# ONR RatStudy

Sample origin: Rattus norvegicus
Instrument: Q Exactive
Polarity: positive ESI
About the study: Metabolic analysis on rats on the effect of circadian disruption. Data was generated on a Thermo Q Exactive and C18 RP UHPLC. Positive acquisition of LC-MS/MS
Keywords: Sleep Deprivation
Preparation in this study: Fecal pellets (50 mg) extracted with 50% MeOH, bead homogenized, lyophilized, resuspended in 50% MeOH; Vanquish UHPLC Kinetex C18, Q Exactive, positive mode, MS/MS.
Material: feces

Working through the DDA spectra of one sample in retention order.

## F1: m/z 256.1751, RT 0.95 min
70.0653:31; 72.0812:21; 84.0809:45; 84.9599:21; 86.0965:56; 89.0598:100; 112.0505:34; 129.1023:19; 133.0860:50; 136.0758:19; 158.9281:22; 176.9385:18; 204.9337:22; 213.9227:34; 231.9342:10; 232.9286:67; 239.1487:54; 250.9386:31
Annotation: The ion is C10H26NO6+.
Peak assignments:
89.0598 = C4H9O2+
133.0860 = C6H13O3+
239.1487 = C10H23O6+ (loss of NH3)

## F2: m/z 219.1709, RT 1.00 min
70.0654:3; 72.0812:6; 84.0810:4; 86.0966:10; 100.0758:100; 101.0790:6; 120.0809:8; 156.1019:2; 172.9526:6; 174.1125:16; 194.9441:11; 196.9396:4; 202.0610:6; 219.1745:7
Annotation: The ion is C10H23N2O3+.
Peak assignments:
72.0812 = C4H10N+
86.0966 = C5H12N+
100.0758 = C5H10NO+
120.0809 = C8H10N+ (loss of C2H13NO3)
174.1125 = C8H16NO3+ (loss of C2H7N)

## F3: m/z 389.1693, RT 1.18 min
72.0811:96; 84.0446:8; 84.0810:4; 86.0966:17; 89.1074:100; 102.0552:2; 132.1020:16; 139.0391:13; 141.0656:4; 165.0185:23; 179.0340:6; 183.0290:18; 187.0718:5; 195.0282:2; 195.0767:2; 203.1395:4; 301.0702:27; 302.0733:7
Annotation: Ion C20H25N2O6+, likely [M+H]+ of C20H24N2O6; structure open.
Peak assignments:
72.0811 = C4H10N+
84.0446 = C4H6NO+
84.0810 = C5H10N+
86.0966 = C5H12N+
89.1074 = C4H13N2+
132.1020 = C6H14NO2+
139.0391 = C7H7O3+
141.0656 = C6H9N2O2+
165.0185 = C8H5O4+
179.0340 = C9H7O4+
183.0290 = C8H7O5+
187.0718 = C7H11N2O4+
301.0702 = C16H13O6+ (loss of C4H12N2)

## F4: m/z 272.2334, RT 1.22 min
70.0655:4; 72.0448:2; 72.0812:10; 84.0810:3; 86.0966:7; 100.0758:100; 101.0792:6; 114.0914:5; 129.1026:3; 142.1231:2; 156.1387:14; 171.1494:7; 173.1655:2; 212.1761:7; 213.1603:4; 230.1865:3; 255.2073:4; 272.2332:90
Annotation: Ion C14H30N3O2+, likely [M+H]+ of C14H29N3O2; structure open.
Peak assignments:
72.0812 = C4H10N+
86.0966 = C5H12N+
100.0758 = C5H10NO+
114.0914 = C6H12NO+
156.1387 = C9H18NO+
171.1494 = C9H19N2O+
212.1761 = C11H22N3O+ (loss of C3H8O)
272.2332 = C14H30N3O2+ precursor

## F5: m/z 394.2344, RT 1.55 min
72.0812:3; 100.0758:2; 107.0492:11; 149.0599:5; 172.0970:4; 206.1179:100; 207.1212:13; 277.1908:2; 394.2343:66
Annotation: Ion C20H32N3O5+, likely [M+H]+ of C20H31N3O5; structure open.
Chance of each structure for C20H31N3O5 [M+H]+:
0.23 O=C(O)CCC(=O)NCCCCNCCCNC(=O)CCc1ccc(O)cc1 (in silico)
0.77 other
Peak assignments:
107.0492 = C7H7O+
149.0599 = C9H9O2+
172.0970 = C8H14NO3+
206.1179 = C12H16NO2+
394.2343 = C20H32N3O5+ precursor

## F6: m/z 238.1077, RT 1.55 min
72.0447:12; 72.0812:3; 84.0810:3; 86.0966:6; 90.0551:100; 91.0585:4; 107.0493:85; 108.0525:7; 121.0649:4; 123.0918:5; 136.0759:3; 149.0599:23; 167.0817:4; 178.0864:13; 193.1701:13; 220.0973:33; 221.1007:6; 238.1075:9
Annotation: The ion is C12H16NO4+.
Peak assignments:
72.0447 = C3H6NO+
86.0966 = C5H12N+
90.0551 = C3H8NO2+
107.0493 = C7H7O+
149.0599 = C9H9O2+ (loss of C3H7NO2)
178.0864 = C10H12NO2+ (loss of C2H4O2)
220.0973 = C12H14NO3+ (loss of H2O)
238.1075 = C12H16NO4+ precursor

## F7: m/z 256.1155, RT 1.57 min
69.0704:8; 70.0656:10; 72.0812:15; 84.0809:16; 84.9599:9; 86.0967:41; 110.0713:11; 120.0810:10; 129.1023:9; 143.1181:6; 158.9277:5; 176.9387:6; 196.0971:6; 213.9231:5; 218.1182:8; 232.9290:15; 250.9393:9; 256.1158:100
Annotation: Ion C10H19NNaO5+, likely [M+Na]+ of C10H19NO5; structure open. This ion alone may not settle the call.
Peak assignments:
69.0704 = C5H9+
70.0656 = C4H8N+
72.0812 = C4H10N+
84.0809 = C5H10N+
86.0967 = C5H12N+
120.0810 = C8H10N+
196.0971 = C10H14NO3+ (loss of H5NaO2)
256.1158 = C10H19NNaO5+ precursor

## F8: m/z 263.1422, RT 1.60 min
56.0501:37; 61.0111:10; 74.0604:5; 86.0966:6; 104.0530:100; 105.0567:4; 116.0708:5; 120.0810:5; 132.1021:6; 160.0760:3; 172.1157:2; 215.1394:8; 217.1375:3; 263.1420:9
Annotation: The ion is C11H23N2O3S+. Likely class: Carboxylic acids and derivatives.
Peak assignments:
56.0501 = C3H6N+
61.0111 = C2H5S+
74.0604 = C3H8NO+
86.0966 = C5H12N+
104.0530 = C4H10NS+
116.0708 = C5H10NO2+
120.0810 = C8H10N+
132.1021 = C6H14NO2+
215.1394 = C10H19N2O3+ (loss of CH4S)
263.1420 = C11H23N2O3S+ precursor

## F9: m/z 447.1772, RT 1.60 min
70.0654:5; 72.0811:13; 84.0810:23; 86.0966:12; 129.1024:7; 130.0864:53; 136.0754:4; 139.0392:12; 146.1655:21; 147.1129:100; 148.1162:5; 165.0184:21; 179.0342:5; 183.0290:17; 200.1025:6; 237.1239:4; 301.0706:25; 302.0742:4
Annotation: Ion C22H27N2O8+, likely [M+H]+ of C22H26N2O8; structure open.
Peak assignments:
70.0654 = C4H8N+
72.0811 = C4H10N+
84.0810 = C5H10N+
86.0966 = C5H12N+
129.1024 = C6H13N2O+
130.0864 = C6H12NO2+
136.0754 = C8H10NO+
139.0392 = C7H7O3+
147.1129 = C6H15N2O2+
165.0184 = C8H5O4+
179.0342 = C9H7O4+
183.0290 = C8H7O5+
301.0706 = C16H13O6+

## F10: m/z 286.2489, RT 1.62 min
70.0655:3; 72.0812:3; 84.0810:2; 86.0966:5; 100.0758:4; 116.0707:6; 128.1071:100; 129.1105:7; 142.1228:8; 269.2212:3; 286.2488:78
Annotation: Ion C15H32N3O2+, likely [M+H]+ of C15H31N3O2; structure open.
Chance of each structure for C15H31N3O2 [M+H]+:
0.09 CCCC(=O)NCCCCNCCCNC(=O)CCC (in silico)
0.06 CC(C)C(=O)NCCCCNCCCNC(=O)C(C)C (in silico)
0.85 other
Peak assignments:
86.0966 = C5H12N+
116.0707 = C5H10NO2+
128.1071 = C7H14NO+
142.1228 = C8H16NO+
286.2488 = C15H32N3O2+ precursor

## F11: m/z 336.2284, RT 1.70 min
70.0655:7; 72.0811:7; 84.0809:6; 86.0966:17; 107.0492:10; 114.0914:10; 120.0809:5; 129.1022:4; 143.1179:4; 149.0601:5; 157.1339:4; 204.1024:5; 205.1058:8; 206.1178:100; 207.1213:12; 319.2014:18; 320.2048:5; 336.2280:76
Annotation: Ion C18H30N3O3+, likely [M+H]+ of C18H29N3O3; structure open.
Chance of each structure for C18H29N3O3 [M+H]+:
0.15 CC(=O)NCCCCNCCCNC(=O)CCc1ccc(O)cc1 (in silico)
0.03 CC(=O)NCCCNCCCCNC(=O)CCc1ccc(O)cc1 (in silico)
0.82 other
Peak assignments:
70.0655 = C4H8N+
72.0811 = C4H10N+
84.0809 = C5H10N+
86.0966 = C5H12N+
107.0492 = C7H7O+
114.0914 = C6H12NO+
120.0809 = C8H10N+
129.1022 = C6H13N2O+
149.0601 = C9H9O2+
204.1024 = C12H14NO2+
206.1178 = C12H16NO2+
319.2014 = C18H27N2O3+ (loss of NH3)
336.2280 = C18H30N3O3+ precursor

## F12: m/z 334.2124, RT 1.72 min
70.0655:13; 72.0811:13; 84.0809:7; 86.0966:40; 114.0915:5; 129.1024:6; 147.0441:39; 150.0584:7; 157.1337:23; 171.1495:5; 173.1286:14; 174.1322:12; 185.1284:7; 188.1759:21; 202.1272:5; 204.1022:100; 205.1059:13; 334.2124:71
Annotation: Ion C18H28N3O3+, likely [M+H]+ of C18H27N3O3; structure open.
Chance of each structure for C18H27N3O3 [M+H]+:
0.12 CC(=O)NCCCCNCCCNC(=O)C=Cc1ccc(O)cc1 (in silico)
0.08 CC(=O)NCCCNCCCCNC(=O)C=Cc1ccc(O)cc1 (in silico)
0.80 other
Peak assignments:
70.0655 = C4H8N+
72.0811 = C4H10N+
84.0809 = C5H10N+
86.0966 = C5H12N+
114.0915 = C6H12NO+
129.1024 = C6H13N2O+
147.0441 = C9H7O2+
157.1337 = C8H17N2O+
171.1495 = C9H19N2O+
173.1286 = C8H17N2O2+
185.1284 = C9H17N2O2+
188.1759 = C9H22N3O+
204.1022 = C12H14NO2+
334.2124 = C18H28N3O3+ precursor

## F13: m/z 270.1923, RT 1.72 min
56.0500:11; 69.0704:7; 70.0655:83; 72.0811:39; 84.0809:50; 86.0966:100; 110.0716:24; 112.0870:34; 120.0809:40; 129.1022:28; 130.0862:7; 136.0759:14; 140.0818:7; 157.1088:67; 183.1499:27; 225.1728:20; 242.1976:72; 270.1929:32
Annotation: Ion formula probably C12H24N5O2+.
Peak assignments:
56.0500 = C3H6N+
69.0704 = C5H9+
70.0655 = C4H8N+
72.0811 = C4H10N+
84.0809 = C5H10N+
86.0966 = C5H12N+
110.0716 = C5H8N3+
112.0870 = C5H10N3+
120.0809 = C8H10N+
129.1022 = C6H13N2O+
130.0862 = C6H12NO2+
136.0759 = C8H10NO+
140.0818 = C6H10N3O+
157.1088 = C6H13N4O+
183.1499 = C10H19N2O+ (loss of C2H5N3O)
225.1728 = C11H21N4O+ (loss of CH3NO)
242.1976 = C11H24N5O+ (loss of CO)
270.1929 = C12H24N5O2+ precursor

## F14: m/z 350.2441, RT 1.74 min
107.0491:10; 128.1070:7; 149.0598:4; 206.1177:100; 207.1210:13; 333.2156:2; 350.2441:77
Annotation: Ion C19H32N3O3+, likely [M+H]+ of C19H31N3O3; structure open.
Chance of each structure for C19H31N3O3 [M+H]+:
0.17 CCC(=O)NCCCCNCCCNC(=O)CCc1ccc(O)cc1 (in silico)
0.83 other
Peak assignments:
107.0491 = C7H7O+
128.1070 = C7H14NO+
149.0598 = C9H9O2+
206.1177 = C12H16NO2+
350.2441 = C19H32N3O3+ precursor

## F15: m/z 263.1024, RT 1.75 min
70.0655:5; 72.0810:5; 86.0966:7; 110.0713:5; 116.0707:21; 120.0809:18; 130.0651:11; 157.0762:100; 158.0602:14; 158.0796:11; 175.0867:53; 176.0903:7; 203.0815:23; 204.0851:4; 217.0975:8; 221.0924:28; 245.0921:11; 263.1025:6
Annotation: Ion C13H15N2O4+, likely [M+H]+ of C13H14N2O4; structure open. Likely class: Indoles and derivatives.
Chance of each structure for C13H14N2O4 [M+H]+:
0.40 CC(=O)N1C(C(=O)O)CC2(O)c3ccccc3NC12
0.16 2-acetamido-3-(2-oxo-1,3-dihydroindol-3-yl)propanoic acid, CC(=O)NC(CC1C(=O)Nc2ccccc21)C(=O)O
0.44 other
Peak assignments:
70.0655 = C4H8N+
72.0810 = C4H10N+
116.0707 = C5H10NO2+
120.0809 = C8H10N+
130.0651 = C9H8N+
157.0762 = C10H9N2+
158.0602 = C10H8NO+
175.0867 = C10H11N2O+ (loss of C3H4O3)
203.0815 = C11H11N2O2+ (loss of C2H4O2)
217.0975 = C12H13N2O2+ (loss of CH2O2)
221.0924 = C11H13N2O3+ (loss of C2H2O)
245.0921 = C13H13N2O3+ (loss of H2O)
263.1025 = C13H15N2O4+ precursor

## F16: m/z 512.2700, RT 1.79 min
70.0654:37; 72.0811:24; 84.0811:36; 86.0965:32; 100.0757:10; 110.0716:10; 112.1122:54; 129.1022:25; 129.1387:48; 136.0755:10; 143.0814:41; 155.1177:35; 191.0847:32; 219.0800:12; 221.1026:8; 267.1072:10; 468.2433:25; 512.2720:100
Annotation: The ion is C23H38N5O8+. This ion alone may not settle the call.
Peak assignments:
70.0654 = C4H8N+
72.0811 = C4H10N+
84.0811 = C5H10N+
86.0965 = C5H12N+
100.0757 = C5H10NO+
110.0716 = C5H8N3+
112.1122 = C7H14N+
129.1022 = C6H13N2O+
129.1387 = C7H17N2+
136.0755 = C8H10NO+
143.0814 = C6H11N2O2+
155.1177 = C8H15N2O+
191.0847 = C15H11+
219.0800 = C16H11O+
468.2433 = C21H34N5O7+ (loss of C2H4O)
512.2720 = C23H38N5O8+ precursor

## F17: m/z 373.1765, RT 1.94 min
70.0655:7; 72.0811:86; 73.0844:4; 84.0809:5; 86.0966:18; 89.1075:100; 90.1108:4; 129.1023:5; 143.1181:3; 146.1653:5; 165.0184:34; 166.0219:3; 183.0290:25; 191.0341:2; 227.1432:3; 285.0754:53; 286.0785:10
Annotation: Ion C20H25N2O5+, likely [M+H]+ of C20H24N2O5; structure open.
Chance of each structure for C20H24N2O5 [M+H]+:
0.12 NCCCCNCc1c(O)cc2c(c1O)C(=O)CC(c1ccc(O)cc1)O2 (in silico)
0.88 other
Peak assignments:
70.0655 = C4H8N+
72.0811 = C4H10N+
84.0809 = C5H10N+
86.0966 = C5H12N+
89.1075 = C4H13N2+
129.1023 = C6H13N2O+
165.0184 = C8H5O4+
183.0290 = C8H7O5+
285.0754 = C16H13O5+ (loss of C4H12N2)

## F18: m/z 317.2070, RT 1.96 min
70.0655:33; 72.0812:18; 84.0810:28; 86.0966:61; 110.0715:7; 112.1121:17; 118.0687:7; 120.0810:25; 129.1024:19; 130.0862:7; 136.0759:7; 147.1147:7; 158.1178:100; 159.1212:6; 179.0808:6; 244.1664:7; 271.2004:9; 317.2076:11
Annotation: Ion C15H29N2O5+, likely [M+H]+ of C15H28N2O5; structure open. Likely class: Carboxylic acids and derivatives.
Peak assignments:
70.0655 = C4H8N+
72.0812 = C4H10N+
84.0810 = C5H10N+
86.0966 = C5H12N+
112.1121 = C7H14N+
120.0810 = C8H10N+
129.1024 = C6H13N2O+
130.0862 = C6H12NO2+
136.0759 = C8H10NO+
158.1178 = C8H16NO2+
271.2004 = C14H27N2O3+ (loss of CH2O2)
317.2076 = C15H29N2O5+ precursor

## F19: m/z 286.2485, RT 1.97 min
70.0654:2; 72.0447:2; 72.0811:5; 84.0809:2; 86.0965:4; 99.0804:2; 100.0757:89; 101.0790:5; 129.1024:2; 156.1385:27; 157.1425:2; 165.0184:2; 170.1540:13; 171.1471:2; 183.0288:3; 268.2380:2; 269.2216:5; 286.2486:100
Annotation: Ion C15H32N3O2+, likely [M+H]+ of C15H31N3O2; structure open.
Chance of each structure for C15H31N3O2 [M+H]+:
0.09 CCCCCC(=O)NCCCCNCCCNC(C)=O (in silico)
0.04 CC(=O)NCCCCNCCCNC(=O)C(C)C(C)C (in silico)
0.04 CCCCCC(=O)NCCCNCCCCNC(C)=O (in silico)
0.03 CC(=O)NCCCNCCCCNC(=O)C(C)C(C)C (in silico)
0.80 other
Peak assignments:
72.0811 = C4H10N+
86.0965 = C5H12N+
100.0757 = C5H10NO+
156.1385 = C9H18NO+
170.1540 = C10H20NO+
269.2216 = C15H29N2O2+ (loss of NH3)
286.2486 = C15H32N3O2+ precursor

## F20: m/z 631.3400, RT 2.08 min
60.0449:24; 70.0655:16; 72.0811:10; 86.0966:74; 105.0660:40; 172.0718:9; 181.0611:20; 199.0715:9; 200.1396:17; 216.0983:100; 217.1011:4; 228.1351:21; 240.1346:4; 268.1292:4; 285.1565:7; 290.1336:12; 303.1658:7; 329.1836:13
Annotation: Ion C26H47N8O10+, likely [M+H]+ of C26H46N8O10; structure open.
Peak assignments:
60.0449 = C2H6NO+
70.0655 = C4H8N+
72.0811 = C4H10N+
86.0966 = C5H12N+
105.0660 = C3H9N2O2+
172.0718 = C6H10N3O3+
181.0611 = C8H9N2O3+
200.1396 = C9H18N3O2+
228.1351 = C10H18N3O3+
240.1346 = C11H18N3O3+

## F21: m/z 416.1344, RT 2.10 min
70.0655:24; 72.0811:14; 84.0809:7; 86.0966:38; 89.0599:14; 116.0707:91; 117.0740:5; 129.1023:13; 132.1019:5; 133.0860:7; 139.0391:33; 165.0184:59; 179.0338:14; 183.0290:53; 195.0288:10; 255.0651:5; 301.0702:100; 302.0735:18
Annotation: Ion C21H22NO8+, likely [M+H]+ of C21H21NO8; structure open.
Peak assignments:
70.0655 = C4H8N+
72.0811 = C4H10N+
84.0809 = C5H10N+
86.0966 = C5H12N+
89.0599 = C4H9O2+
116.0707 = C5H10NO2+
132.1019 = C6H14NO2+
133.0860 = C6H13O3+
139.0391 = C7H7O3+
165.0184 = C8H5O4+
179.0338 = C9H7O4+
183.0290 = C8H7O5+
195.0288 = C9H7O5+
255.0651 = C15H11O4+
301.0702 = C16H13O6+

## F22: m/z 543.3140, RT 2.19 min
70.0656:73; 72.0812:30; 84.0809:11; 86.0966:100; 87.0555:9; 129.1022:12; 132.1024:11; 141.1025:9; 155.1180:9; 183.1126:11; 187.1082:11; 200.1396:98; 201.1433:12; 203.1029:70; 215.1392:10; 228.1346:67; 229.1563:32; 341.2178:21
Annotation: Ion C24H43N6O8+, likely [M+H]+ of C24H42N6O8; structure open.
Peak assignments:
70.0656 = C4H8N+
72.0812 = C4H10N+
84.0809 = C5H10N+
86.0966 = C5H12N+
87.0555 = C3H7N2O+
129.1022 = C6H13N2O+
132.1024 = C6H14NO2+
141.1025 = C7H13N2O+
155.1180 = C8H15N2O+
183.1126 = C9H15N2O2+
187.1082 = C8H15N2O3+
200.1396 = C9H18N3O2+
215.1392 = C10H19N2O3+
228.1346 = C10H18N3O3+
229.1563 = C11H21N2O3+

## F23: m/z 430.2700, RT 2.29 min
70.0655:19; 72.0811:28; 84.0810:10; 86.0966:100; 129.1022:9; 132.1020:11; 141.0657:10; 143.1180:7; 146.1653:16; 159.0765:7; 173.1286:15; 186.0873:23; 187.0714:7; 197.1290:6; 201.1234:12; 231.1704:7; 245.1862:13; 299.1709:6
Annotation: Ion C19H36N5O6+, likely [M+H]+ of C19H35N5O6; structure open.
Peak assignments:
70.0655 = C4H8N+
72.0811 = C4H10N+
84.0810 = C5H10N+
86.0966 = C5H12N+
129.1022 = C6H13N2O+
132.1020 = C6H14NO2+
141.0657 = C6H9N2O2+
143.1180 = C7H15N2O+
146.1653 = C7H20N3+
159.0765 = C6H11N2O3+
173.1286 = C8H17N2O2+
186.0873 = C7H12N3O3+
187.0714 = C7H11N2O4+
197.1290 = C10H17N2O2+
201.1234 = C9H17N2O3+
231.1704 = C11H23N2O3+
245.1862 = C12H25N2O3+
299.1709 = C13H23N4O4+

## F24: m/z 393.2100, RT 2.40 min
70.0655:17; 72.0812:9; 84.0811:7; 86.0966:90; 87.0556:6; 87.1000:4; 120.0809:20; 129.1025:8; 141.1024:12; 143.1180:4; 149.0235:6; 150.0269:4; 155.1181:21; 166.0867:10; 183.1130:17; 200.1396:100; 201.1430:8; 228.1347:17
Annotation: Ion C19H29N4O5+, likely [M+H]+ of C19H28N4O5; structure open.
Peak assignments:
70.0655 = C4H8N+
72.0812 = C4H10N+
84.0811 = C5H10N+
86.0966 = C5H12N+
87.0556 = C3H7N2O+
120.0809 = C8H10N+
129.1025 = C6H13N2O+
141.1024 = C7H13N2O+
149.0235 = C8H5O3+
155.1181 = C8H15N2O+
166.0867 = C9H12NO2+
183.1130 = C9H15N2O2+
200.1396 = C9H18N3O2+
228.1347 = C10H18N3O3+

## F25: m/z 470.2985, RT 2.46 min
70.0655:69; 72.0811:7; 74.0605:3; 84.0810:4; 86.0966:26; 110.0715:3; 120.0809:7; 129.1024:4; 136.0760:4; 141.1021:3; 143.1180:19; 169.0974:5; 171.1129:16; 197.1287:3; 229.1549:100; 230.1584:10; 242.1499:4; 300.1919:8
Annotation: Ion C22H40N5O6+, likely [M+H]+ of C22H39N5O6; structure open. Likely class: Polypeptides.
Peak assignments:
70.0655 = C4H8N+
72.0811 = C4H10N+
84.0810 = C5H10N+
86.0966 = C5H12N+
120.0809 = C8H10N+
129.1024 = C6H13N2O+
143.1180 = C7H15N2O+
169.0974 = C8H13N2O2+
171.1129 = C8H15N2O2+
229.1549 = C11H21N2O3+
242.1499 = C11H20N3O3+
300.1919 = C14H26N3O4+

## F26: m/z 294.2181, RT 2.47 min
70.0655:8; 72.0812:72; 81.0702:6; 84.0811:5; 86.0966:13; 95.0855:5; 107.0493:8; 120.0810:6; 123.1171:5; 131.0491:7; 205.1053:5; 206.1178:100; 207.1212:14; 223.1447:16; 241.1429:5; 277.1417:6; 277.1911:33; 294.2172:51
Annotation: The ion is C16H28N3O2+.
Peak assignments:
70.0655 = C4H8N+
72.0812 = C4H10N+
81.0702 = C6H9+
84.0811 = C5H10N+
86.0966 = C5H12N+
95.0855 = C7H11+
107.0493 = C7H7O+
120.0810 = C8H10N+
123.1171 = C9H15+
131.0491 = C9H7O+
206.1178 = C12H16NO2+ (loss of C4H12N2)
223.1447 = C12H19N2O2+ (loss of C4H9N)
277.1911 = C16H25N2O2+ (loss of NH3)
294.2172 = C16H28N3O2+ precursor

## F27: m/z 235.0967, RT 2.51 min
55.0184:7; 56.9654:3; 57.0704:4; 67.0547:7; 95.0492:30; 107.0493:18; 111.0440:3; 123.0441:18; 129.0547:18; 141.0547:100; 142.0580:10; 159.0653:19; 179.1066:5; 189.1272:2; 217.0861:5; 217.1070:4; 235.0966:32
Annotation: The ion is C13H15O4+.
Peak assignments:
55.0184 = C3H3O+
57.0704 = C4H9+
67.0547 = C5H7+
95.0492 = C6H7O+
107.0493 = C7H7O+
123.0441 = C7H7O2+
129.0547 = C6H9O3+
141.0547 = C7H9O3+ (loss of C6H6O)
159.0653 = C7H11O4+ (loss of C6H4)
179.1066 = C11H15O2+ (loss of C2O2)
217.0861 = C13H13O3+ (loss of H2O)
235.0966 = C13H15O4+ precursor

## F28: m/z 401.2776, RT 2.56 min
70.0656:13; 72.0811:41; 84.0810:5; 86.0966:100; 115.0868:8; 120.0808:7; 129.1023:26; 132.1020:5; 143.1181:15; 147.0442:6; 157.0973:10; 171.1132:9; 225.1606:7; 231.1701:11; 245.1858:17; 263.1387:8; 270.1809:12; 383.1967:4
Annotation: Ion C19H37N4O5+, likely [M+H]+ of C19H36N4O5; structure open.
Peak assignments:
70.0656 = C4H8N+
72.0811 = C4H10N+
84.0810 = C5H10N+
86.0966 = C5H12N+
115.0868 = C5H11N2O+
120.0808 = C8H10N+
129.1023 = C6H13N2O+
132.1020 = C6H14NO2+
143.1181 = C7H15N2O+
147.0442 = C9H7O2+
157.0973 = C7H13N2O2+
171.1132 = C8H15N2O2+
225.1606 = C12H21N2O2+
231.1701 = C11H23N2O3+
245.1858 = C12H25N2O3+
270.1809 = C13H24N3O3+

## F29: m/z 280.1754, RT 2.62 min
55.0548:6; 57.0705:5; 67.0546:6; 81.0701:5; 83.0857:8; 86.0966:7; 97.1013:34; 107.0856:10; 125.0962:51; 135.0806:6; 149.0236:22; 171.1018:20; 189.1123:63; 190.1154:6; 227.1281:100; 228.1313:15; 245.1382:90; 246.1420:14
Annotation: Ion C12H26NO6+, likely [M+NH4]+ of C12H22O6; structure open.
Peak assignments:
55.0548 = C4H7+
57.0705 = C4H9+
67.0546 = C5H7+
81.0701 = C6H9+
83.0857 = C6H11+
97.1013 = C7H13+
107.0856 = C8H11+
125.0962 = C8H13O+
135.0806 = C9H11O+
171.1018 = C9H15O3+
189.1123 = C9H17O4+ (loss of C3H9NO2)
227.1281 = C12H19O4+ (loss of 2 H2O + NH3)
245.1382 = C12H21O5+ (loss of H2O + NH3)
